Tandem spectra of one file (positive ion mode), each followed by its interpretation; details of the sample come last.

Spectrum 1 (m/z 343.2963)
81.0680|4
95.0814|12
96.0859|6
100.0725|5
101.0573|5
105.0693|4
109.0976|10
110.1072|6
136.9584|5
169.1225|5 "C10H17O2+ (loss of C9H22N2O)"
183.1739|24 "C12H23O+ (loss of C7H16N2O2)"
191.1422|5
219.1190|4
240.2315|100 "C15H30NO+ (loss of C4H9NO2)"
241.2363|20
242.2360|5
245.1872|4
271.2088|4
Interpretation: The ion is C19H39N2O3+. Likely class: Carboxylic acids and derivatives. Confidence 1.00. Retention time: 5.4 min.

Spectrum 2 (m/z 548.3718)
81.0686|13 "C6H9+"
86.0942|11
91.0519|12
95.0797|11
101.0793|13
104.1060|12 "C5H14NO+"
105.1094|12
133.0824|11
160.0016|12
165.8526|11
184.0732|100
188.0737|12
188.9252|12
208.0003|11 "C5H7NO6P+"
239.2349|12 "C16H31O+"
341.3110|19
365.3018|11 "C23H41O3+ (loss of C5H14NO4P)"
371.1579|11
Interpretation: lysophosphatidylcholine; LPC 20:2; C28H54NO7P; [M+H]+. Retention time: 7.1 min.

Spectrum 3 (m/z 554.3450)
81.0640|6
88.0365|9
95.0828|9
98.9807|14
139.1138|5
155.0095|16 "C3H8O5P+"
168.0355|5
171.1394|5
173.0187|12
186.0174|6
295.3184|7
332.6974|6
369.3357|100 "C23H45O3+ (loss of C3H8NO6P)"
370.3397|21
371.3477|14 "C23H47O3+ (loss of C3H6NO6P)"
382.3264|15
449.3107|6
495.3110|5
Interpretation: The ion is C26H53NO9P+. Confidence 0.97. Retention time: 7.9 min.

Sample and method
Source given for the study: Homo sapiens
Mass spectrometer: maXis
Preparation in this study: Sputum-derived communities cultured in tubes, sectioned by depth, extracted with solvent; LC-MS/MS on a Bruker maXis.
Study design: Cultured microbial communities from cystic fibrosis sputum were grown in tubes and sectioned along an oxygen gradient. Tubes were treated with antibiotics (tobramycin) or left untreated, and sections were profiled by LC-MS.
Material: sputum culture section
Treatment: tobramycin
Title: 3D WinCF Tubes
